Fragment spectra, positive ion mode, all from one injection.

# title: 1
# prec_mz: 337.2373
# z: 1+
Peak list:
[69.0703, 39] [C5H9+]; [81.0701, 82] [C6H9+]; [93.0700, 43] [C7H9+]; [95.0856, 100] [C7H11+]; [107.0856, 58] [C8H11+]; [109.1012, 85] [C8H13+]; [119.0856, 34] [C9H11+]; [121.1013, 75]
[123.1168, 51]; [133.1012, 37]; [135.1169, 40]; [137.1325, 45] [C10H17+]; [291.2320, 77] [C19H31O2+ (loss of CH2O2)]; [337.2409, 37] [C20H33O4+ precursor]
The ion is C20H33O4+. RT = 4.1 min

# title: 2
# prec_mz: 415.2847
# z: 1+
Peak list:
[71.0495, 6] [C4H7O+]; [93.0700, 8] [C7H9+]; [95.0856, 14] [C7H11+]; [107.0856, 7] [C8H11+]; [109.1012, 7] [C8H13+]; [111.0805, 100] [C7H11O+]; [113.0961, 12] [C7H13O+]; [121.1012, 9]
[133.1011, 6]; [135.1168, 6]; [145.1012, 7] [C11H13+]; [379.2628, 12] [C26H35O2+ (loss of 2 H2O)]; [397.2733, 13] [C26H37O3+ (loss of H2O)]; [415.2841, 14] [C26H39O4+ precursor]
The ion is C26H39O4+. RT = 4.1 min

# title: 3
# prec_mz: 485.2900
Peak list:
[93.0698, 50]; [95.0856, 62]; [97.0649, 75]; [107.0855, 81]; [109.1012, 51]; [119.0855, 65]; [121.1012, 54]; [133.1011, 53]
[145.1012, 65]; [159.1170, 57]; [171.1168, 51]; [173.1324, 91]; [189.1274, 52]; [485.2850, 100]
Not annotated. RT = 3.9 min

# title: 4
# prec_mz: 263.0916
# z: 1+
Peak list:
[81.0700, 3] [C6H9+]; [93.0699, 1]; [95.0855, 3] [C7H11+]; [107.0855, 2]; [109.1011, 2]; [121.1011, 1]; [135.1167, 1]; [149.1325, 1]
[165.0546, 33] [C9H9O3+ (loss of C5H6O2)]; [174.0675, 2]; [177.0909, 14] [C11H13O2+ (loss of C3H2O3)]; [190.0623, 5]; [205.0859, 51] [C12H13O3+ (loss of C2H2O2)]; [263.0914, 100] [C14H15O5+ precursor]
The ion is C14H15O5+. RT = 4.1 min

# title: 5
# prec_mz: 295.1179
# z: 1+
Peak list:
[81.0701, 11] [C6H9+]; [95.0855, 10] [C7H11+]; [99.0441, 10] [C5H7O2+]; [109.1012, 8] [C8H13+]; [127.0390, 32] [C6H7O3+]; [154.0624, 100] [C8H10O3+•]; [169.0860, 37] [C9H13O3+]; [181.1223, 12] [C11H17O2+]
[195.0650, 13] [C10H11O4+]; [219.1013, 8] [C13H15O3+ (loss of C2H4O3)]; [234.0887, 22] [C13H14O4+•]; [249.1118, 35] [C14H17O4+ (loss of CH2O2)]; [262.0836, 24] [C14H14O5+•]; [277.1071, 75] [C15H17O5+ (loss of H2O)]
C15H19O6+; most likely C15H18O6 as [M+H]+. No structure assigned. RT = 3.8 min

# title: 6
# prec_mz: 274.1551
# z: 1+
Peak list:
[72.0810, 2]; [114.1026, 41] [C5H12N3+]; [115.0866, 11] [C5H11N2O+]; [133.0648, 6] [C9H9O+]; [161.0597, 100] [C10H9O2+]; [181.0760, 7] [C12H9N2+ (loss of C3H11NO2)]; [190.1223, 3]; [216.1258, 3]
[231.1492, 84] [C14H19N2O+ (loss of HNCO)]; [232.1332, 2]; [274.1551, 42] [C15H20N3O2+ precursor]
Formula only (level 4): ion C15H20N3O2+; adduct uncertain. RT = 3.5 min

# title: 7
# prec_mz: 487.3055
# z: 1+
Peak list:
[81.0700, 51] [C6H9+]; [95.0856, 74] [C7H11+]; [105.0700, 56] [C8H9+]; [107.0856, 100] [C8H11+]; [109.1012, 63] [C8H13+]; [119.0855, 79] [C9H11+]; [121.1013, 72]; [133.1013, 69]
[145.1013, 71] [C11H13+]; [159.1170, 58] [C12H15+]; [161.1325, 59] [C12H17+]; [171.1169, 58] [C13H15+]; [173.1326, 97] [C13H17+]; [469.2929, 56]
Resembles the [M+H]+ spectrum of Alisol C monoacetate (CC(=O)OC(CC(C)C1=C2CC(O)C3C4(C)CCC(=O)C(C)(C)C4CCC3(C)C2(C)CC1=O)C1OC1(C)C, m/z 529.3524); the precursor differs by -C3H6. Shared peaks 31, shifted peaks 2. Formula C29H42O6, [M+H]+. The scaffold is a hypothesis. RT = 4.1 min

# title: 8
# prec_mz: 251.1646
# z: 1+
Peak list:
[81.0701, 77] [C6H9+]; [93.0700, 36] [C7H9+]; [95.0855, 85] [C7H11+]; [107.0856, 51] [C8H11+]; [109.1012, 58] [C8H13+]; [119.0855, 32] [C9H11+]; [121.1012, 45]; [123.0804, 30] [C8H11O+]
[123.1169, 37]; [145.1012, 44] [C11H13+]; [147.1168, 39]; [159.1169, 30] [C12H15+ (loss of C3H8O3)]; [233.1539, 58] [C15H21O2+ (loss of H2O)]; [251.1641, 100] [C15H23O3+ precursor]
The ion is C15H23O3+. RT = 3.6 min

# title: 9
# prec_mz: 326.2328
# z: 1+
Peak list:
[69.0702, 7] [C5H9+]; [84.0445, 11] [C4H6NO+]; [109.1013, 3]; [114.1027, 3]; [126.1277, 4] [C8H16N+]; [154.1227, 100] [C9H16NO+]; [161.0597, 16] [C10H9O2+]; [162.0631, 7]
[232.1329, 4]; [233.1368, 2]; [291.1810, 4]; [291.6831, 8]; [292.1841, 5]; [326.2322, 10] [C18H32NO4+ precursor]
The ion is C18H32NO4+. RT = 3.7 min

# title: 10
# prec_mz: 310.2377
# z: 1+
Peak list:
[67.0546, 2]; [68.0499, 3] [C4H6N+]; [81.0700, 2] [C6H9+]; [93.0701, 1]; [95.0855, 1]; [109.1013, 2] [C8H13+]; [138.1277, 10] [C9H16N+]; [150.1273, 2]
[264.2319, 2]; [274.2166, 1]; [292.1574, 1]; [292.1972, 3]; [292.2271, 46] [C18H30NO2+ (loss of H2O)]; [310.2378, 100] [C18H32NO3+ precursor]
The ion is C18H32NO3+. RT = 3.8 min

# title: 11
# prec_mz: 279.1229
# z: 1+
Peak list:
[95.0855, 7] [C7H11+]; [192.0780, 14] [C11H12O3+•]; [194.0937, 40] [C11H14O3+•]; [195.0652, 15] [C10H11O4+ (loss of C5H8O)]; [195.1016, 58] [C11H15O3+ (loss of C4H4O2)]; [202.0988, 8] [C13H14O2+•]; [209.1173, 14] [C12H17O3+ (loss of C3H2O2)]; [219.1018, 15] [C13H15O3+ (loss of C2H4O2)]
[220.1095, 27] [C13H16O3+•]; [223.0965, 13] [C12H15O4+ (loss of C3H4O)]; [233.1174, 10] [C14H17O3+ (loss of CH2O2)]; [251.1277, 9] [C14H19O4+ (loss of CO)]; [261.1123, 8] [C15H17O4+ (loss of H2O)]; [279.1229, 100] [C15H19O5+ precursor]
The ion is C15H19O5+. RT = 3.6 min

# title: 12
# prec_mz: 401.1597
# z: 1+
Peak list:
[139.0753, 7] [C8H11O2+]; [151.0754, 7] [C9H11O2+]; [165.0547, 100] [C9H9O3+]; [167.0703, 9] [C9H11O3+]; [177.0909, 12] [C11H13O2+]; [205.0860, 16] [C12H13O3+]; [233.0808, 6] [C13H13O4+]; [341.1382, 2]
[371.1490, 38] [C21H23O6+ (loss of CH2O)]
The ion is C22H25O7+. RT = 3.6 min

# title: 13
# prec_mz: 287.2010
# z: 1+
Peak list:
[81.0701, 12] [C6H9+]; [95.0856, 11] [C7H11+]; [105.0700, 9] [C8H9+]; [107.0855, 19] [C8H11+]; [109.1012, 19] [C8H13+]; [133.1012, 12]; [135.1169, 11]; [161.0962, 14] [C11H13O+]
[175.1118, 10] [C12H15O+]; [227.1433, 14] [C16H19O+ (loss of C3H8O)]; [241.1950, 9] [C18H25+ (loss of CH2O2)]; [251.1795, 18] [C19H23+ (loss of 2 H2O)]; [269.1902, 35] [C19H25O+ (loss of H2O)]; [287.2009, 100] [C19H27O2+ precursor]
The ion is C19H27O2+. RT = 4.0 min

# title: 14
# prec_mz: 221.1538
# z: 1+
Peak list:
[69.0338, 27] [C4H5O+]; [81.0701, 40] [C6H9+]; [105.0699, 28] [C8H9+]; [109.0648, 26] [C7H9O+]; [109.1012, 26] [C8H13+]; [119.0856, 42] [C9H11+]; [121.1012, 28]; [133.1012, 35]
[137.0597, 44] [C8H9O2+ (loss of C6H12)]; [147.1168, 30]; [161.1326, 38] [C12H17+ (loss of C2H4O2)]; [175.1482, 31] [C13H19+ (loss of CH2O2)]; [193.1588, 34] [C13H21O+ (loss of CO)]; [221.1535, 100] [C14H21O2+ precursor]
The ion is C14H21O2+. RT = 3.3 min

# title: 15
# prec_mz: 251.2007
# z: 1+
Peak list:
[67.0546, 18] [C5H7+]; [69.0702, 19] [C5H9+]; [81.0700, 66] [C6H9+]; [93.0699, 22] [C7H9+]; [95.0855, 100] [C7H11+]; [107.0855, 38] [C8H11+]; [109.1012, 81] [C8H13+]; [121.1011, 40]
[123.1168, 51]; [135.1167, 30]; [137.1324, 29] [C10H17+]; [191.1793, 20] [C14H23+ (loss of C2H4O2)]; [195.1379, 20] [C12H19O2+ (loss of C4H8)]; [251.2006, 50] [C16H27O2+ precursor]
The ion is C16H27O2+. Class: Fatty Acyls. RT = 3.7 min

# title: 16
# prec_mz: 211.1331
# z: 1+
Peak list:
[81.0337, 100] [C5H5O+]; [81.0701, 38] [C6H9+]; [83.0493, 35] [C5H7O+]; [83.0857, 44] [C6H11+]; [91.0543, 29] [C7H7+]; [95.0492, 48] [C6H7O+]; [105.0699, 34] [C8H9+]; [119.0856, 32] [C9H11+ (loss of C3H8O3)]
[133.1012, 28]; [147.1169, 29]; [157.1011, 30] [C12H13+ (loss of 3 H2O)]; [175.1118, 30] [C12H15O+ (loss of 2 H2O)]; [193.1223, 64] [C12H17O2+ (loss of H2O)]; [211.1324, 25] [C12H19O3+ precursor]
The ion is C12H19O3+. RT = 3.7 min.
Candidates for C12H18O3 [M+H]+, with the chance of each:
  2-furan-octanoic acid, O=C(O)CCCCCCCc1ccco1: 35%
  not listed: 65%

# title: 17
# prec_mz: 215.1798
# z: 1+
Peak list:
[95.0855, 8] [C7H11+]; [105.0700, 9] [C8H9+]; [107.0855, 10] [C8H11+]; [119.0855, 12] [C9H11+ (loss of C7H12)]; [121.1012, 9]; [131.0856, 13] [C10H11+ (loss of C6H12)]; [145.1012, 32] [C11H13+ (loss of C5H10)]; [157.1013, 9] [C12H13+ (loss of C4H10)]
[159.1169, 42] [C12H15+ (loss of C4H8)]; [173.0962, 18]; [173.1324, 26] [C13H17+ (loss of C3H6)]; [187.1481, 11] [C14H19+ (loss of C2H4)]; [197.1324, 8]; [215.1795, 100] [C16H23+ precursor]
The ion is C16H23+. RT = 3.7 min

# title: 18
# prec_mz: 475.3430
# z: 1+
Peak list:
[69.0703, 15] [C5H9+]; [81.0701, 30] [C6H9+]; [93.0701, 21] [C7H9+]; [95.0856, 37] [C7H11+]; [107.0856, 33] [C8H11+]; [109.1013, 100] [C8H13+]; [119.0855, 15] [C9H11+]; [121.1012, 21]
[127.1118, 24] [C8H15O+]; [133.1013, 15]; [135.1168, 33]; [153.1273, 23] [C10H17O+]; [457.3399, 18]; [475.3490, 43]
The ion is C29H47O5+. RT = 4.0 min

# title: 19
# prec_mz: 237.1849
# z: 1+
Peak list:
[81.0701, 58] [C6H9+]; [93.0699, 33] [C7H9+]; [95.0856, 100] [C7H11+]; [107.0856, 48] [C8H11+]; [109.1012, 73] [C8H13+]; [121.1012, 68]; [135.1168, 37]; [145.1012, 42]
[159.1170, 38] [C12H15+ (loss of C3H10O2)]; [162.0676, 41]; [177.0910, 50]; [201.1637, 47] [C15H21+ (loss of 2 H2O)]; [219.1743, 37] [C15H23O+ (loss of H2O)]; [237.1847, 96] [C15H25O2+ precursor]
The ion is C15H25O2+. RT = 4.1 min

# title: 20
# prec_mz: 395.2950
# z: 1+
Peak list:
[69.0702, 10] [C5H9+]; [81.0701, 13] [C6H9+]; [95.0855, 15] [C7H11+]; [107.0856, 14] [C8H11+]; [109.1012, 36] [C8H13+]; [119.0856, 10] [C9H11+]; [133.1012, 15]; [145.1012, 11] [C11H13+]
[147.1169, 10]; [201.1637, 11] [C15H21+]; [285.1851, 12] [C19H25O2+]; [333.2402, 12]; [377.2843, 17] [C27H37O+ (loss of H2O)]; [395.2949, 100] [C27H39O2+ precursor]
The ion is C27H39O2+. RT = 4.0 min

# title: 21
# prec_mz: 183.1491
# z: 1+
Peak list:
[57.0704, 10] [C4H9+]; [69.0338, 6] [C4H5O+]; [72.0811, 100] [C4H10N+]; [81.0701, 5] [C6H9+]; [95.0493, 5] [C6H7O+ (loss of C4H12N2)]; [95.0856, 8] [C7H11+ (loss of C3H8N2O)]; [99.0441, 16]; [109.1013, 5] [C8H13+ (loss of C2H6N2O)]
[119.0856, 6] [C9H11+ (loss of CH8N2O)]; [123.0804, 16] [C8H11O+ (loss of C2H8N2)]; [125.0596, 6]; [137.0960, 9] [C9H13O+ (loss of CH6N2)]; [156.1383, 7] [C9H18NO+ (loss of HCN)]; [165.0911, 8]
C10H19N2O+; most likely C10H18N2O as [M+H]+. No structure assigned. RT = 3.4 min

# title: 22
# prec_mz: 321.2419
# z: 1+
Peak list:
[69.0702, 29] [C5H9+]; [81.0701, 98] [C6H9+]; [93.0700, 41] [C7H9+]; [95.0856, 100] [C7H11+]; [107.0856, 59] [C8H11+]; [109.1012, 83] [C8H13+]; [119.0856, 39] [C9H11+]; [121.1012, 63]
[123.1169, 51]; [133.1012, 28]; [135.1168, 52]; [137.1325, 29] [C10H17+]; [303.2315, 37] [C20H31O2+ (loss of H2O)]; [321.2430, 45] [C20H33O3+ precursor]
The ion is C20H33O3+. RT = 4.1 min

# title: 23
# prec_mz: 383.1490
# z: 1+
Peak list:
[136.0519, 9]; [151.0754, 100] [C9H11O2+]; [155.0704, 2]; [165.0547, 65] [C9H9O3+]; [174.0676, 2]; [186.0675, 10]; [189.0910, 13] [C12H13O2+]; [217.0861, 25] [C13H13O3+]
[355.1541, 35] [C21H23O5+ (loss of CO)]; [383.1511, 4] [C22H23O6+ precursor]
The ion is C22H23O6+. RT = 3.6 min

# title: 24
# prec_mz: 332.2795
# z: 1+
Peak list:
[60.0449, 100] [C2H6NO+]; [67.0546, 5] [C5H7+]; [69.0703, 4] [C5H9+]; [81.0701, 10] [C6H9+]; [93.0702, 4] [C7H9+]; [95.0856, 10] [C7H11+]; [107.0857, 4] [C8H11+]; [109.1013, 6] [C8H13+]
[121.1015, 6]; [278.2478, 11] [C18H32NO+ (loss of 3 H2O)]; [290.0916, 4]; [296.2586, 17] [C18H34NO2+ (loss of 2 H2O)]; [314.2692, 21] [C18H36NO3+ (loss of H2O)]; [332.2797, 60] [C18H38NO4+ precursor]
C18H38NO4+; most likely C18H37NO4 as [M+H]+. No structure assigned. RT = 4.1 min.
Candidates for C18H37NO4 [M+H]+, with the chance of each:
  OCC(O)CCCCCCCCCCC1CCC(O)C(CO)N1: 14%
  not listed: 86%

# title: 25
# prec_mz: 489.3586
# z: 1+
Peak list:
[81.0701, 15] [C6H9+]; [93.0700, 13] [C7H9+]; [95.0855, 21] [C7H11+]; [107.0856, 22] [C8H11+]; [109.1013, 19] [C8H13+]; [119.0856, 15] [C9H11+]; [121.1012, 31]; [123.1169, 14]
[133.1012, 17]; [135.1169, 16]; [145.1012, 12] [C11H13+]; [187.1481, 18] [C14H19+]; [205.1589, 12] [C14H21O+]; [489.3603, 100] [C30H49O5+ precursor]
The ion is C30H49O5+. RT = 4.1 min

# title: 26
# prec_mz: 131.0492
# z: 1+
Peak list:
[91.0542, 5]; [95.0492, 3]; [103.0542, 100] [C8H7+ (loss of CO)]; [131.0491, 35] [C9H7O+ precursor]
The ion is C9H7O+. RT = 3.8 min

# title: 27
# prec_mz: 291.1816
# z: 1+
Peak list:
[81.0701, 3]; [95.0855, 4]; [107.0855, 3]; [109.1012, 3]; [114.1026, 17] [C5H12N3+]; [115.0866, 6] [C5H11N2O+]; [123.1168, 2]; [131.1292, 3] [C5H15N4+]
[133.0648, 3] [C9H9O+]; [161.0598, 100] [C10H9O2+]; [231.1496, 5] [C14H19N2O+ (loss of CH4N2O)]; [232.1333, 5] [C14H18NO2+ (loss of CH5N3)]; [274.1550, 12] [C15H20N3O2+ (loss of NH3)]; [291.1814, 51] [C15H23N4O2+ precursor]
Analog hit: Coumaroyl agmatine | NC(N)=NCCCCNC(=O)C=Cc1ccc(O)cc1 | [M+H]+ | delta +14.0157 | +CH2. (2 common, 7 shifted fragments) So [M+H]+ of C15H22N4O2. Most simply one more CH2 (methylated form or homolog), position undetermined. The formula is firmer than the structure. RT = 4.1 min

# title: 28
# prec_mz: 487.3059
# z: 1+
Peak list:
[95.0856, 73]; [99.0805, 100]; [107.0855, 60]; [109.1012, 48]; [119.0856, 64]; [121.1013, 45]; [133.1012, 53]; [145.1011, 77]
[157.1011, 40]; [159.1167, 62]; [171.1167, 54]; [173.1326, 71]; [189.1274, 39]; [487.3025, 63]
Not annotated. RT = 3.7 min

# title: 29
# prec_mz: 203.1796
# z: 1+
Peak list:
[81.0701, 12] [C6H9+]; [93.0699, 6] [C7H9+]; [95.0856, 32] [C7H11+]; [105.0699, 20] [C8H9+ (loss of C7H14)]; [107.0856, 14] [C8H11+ (loss of C7H12)]; [109.1012, 16] [C8H13+ (loss of C7H10)]; [119.0856, 29] [C9H11+ (loss of C6H12)]; [121.1012, 11]
[133.1012, 27]; [145.1013, 7] [C11H13+ (loss of C4H10)]; [147.1169, 42]; [161.1326, 25] [C12H17+ (loss of C3H6)]; [175.1482, 14] [C13H19+ (loss of C2H4)]; [203.1795, 100] [C15H23+ precursor]
The ion is C15H23+. RT = 3.9 min

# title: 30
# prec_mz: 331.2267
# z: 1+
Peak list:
[95.0855, 11] [C7H11+]; [105.0698, 8] [C8H9+]; [107.0855, 11] [C8H11+]; [119.0856, 9] [C9H11+]; [133.1012, 12]; [144.0443, 12]; [145.1010, 9] [C11H13+]; [161.1325, 14] [C12H17+]
[173.0964, 8] [C12H13O+]; [211.0601, 12]; [269.1897, 9] [C19H25O+ (loss of C2H6O2)]; [295.2053, 33] [C21H27O+ (loss of 2 H2O)]; [313.2157, 35] [C21H29O2+ (loss of H2O)]; [331.2263, 100] [C21H31O3+ precursor]
C21H31O3+; most likely C21H30O3 as [M+H]+. No structure assigned. RT = 3.9 min.
Candidates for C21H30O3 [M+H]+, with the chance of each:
  C=C1C(=CC=C2CCCC3(C)C(C(C)O)=CCC23)CC(O)CC1O: 20%
  C=CC1CCC2C3=CC(=O)C4CC(O)C(O)CC4(C)C3CCC12C (in silico): 4%
  not listed: 76%

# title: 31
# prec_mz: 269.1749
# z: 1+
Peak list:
[71.0494, 38] [C4H7O+]; [81.0700, 83] [C6H9+]; [93.0699, 42] [C7H9+]; [95.0856, 48] [C7H11+]; [107.0855, 81] [C8H11+]; [109.1013, 33] [C8H13+]; [121.1012, 41]; [123.1169, 30]
[145.1011, 33] [C11H13+]; [153.0909, 30] [C9H13O2+]; [163.1117, 38] [C11H15O+]; [233.1537, 43] [C15H21O2+ (loss of 2 H2O)]; [251.2013, 30]; [269.1754, 100] [C15H25O4+ precursor]
The ion is C15H25O4+. RT = 3.4 min

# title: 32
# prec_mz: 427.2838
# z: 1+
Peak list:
[67.0546, 8] [C5H7+]; [69.0702, 8] [C5H9+]; [81.0701, 11] [C6H9+]; [93.0699, 6] [C7H9+]; [95.0855, 14] [C7H11+]; [107.0854, 11] [C8H11+]; [109.1012, 100] [C8H13+]; [119.0856, 8] [C9H11+]
[133.1010, 9]; [145.1010, 6] [C11H13+]; [301.1797, 9] [C19H25O3+]; [391.2614, 7]; [409.2715, 14]; [427.2839, 40] [C27H39O4+ precursor]
The ion is C27H39O4+. RT = 3.9 min

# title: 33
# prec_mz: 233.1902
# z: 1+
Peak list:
[95.0855, 18] [C7H11+]; [105.0699, 16] [C8H9+]; [107.0855, 18] [C8H11+]; [119.0855, 21] [C9H11+]; [121.1011, 16]; [133.1011, 18]; [145.1012, 36] [C11H13+ (loss of C5H12O)]; [159.1169, 44] [C12H15+ (loss of C4H10O)]
[173.1325, 26] [C13H17+ (loss of C3H8O)]; [187.1481, 58] [C14H19+ (loss of C2H6O)]; [189.1637, 17] [C14H21+ (loss of C2H4O)]; [215.1455, 16]; [215.1795, 79] [C16H23+ (loss of H2O)]; [233.1900, 100] [C16H25O+ precursor]
The ion is C16H25O+. RT = 3.7 min

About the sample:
Source given for the study: environmental samples
Instrument: Q Exactive
Method: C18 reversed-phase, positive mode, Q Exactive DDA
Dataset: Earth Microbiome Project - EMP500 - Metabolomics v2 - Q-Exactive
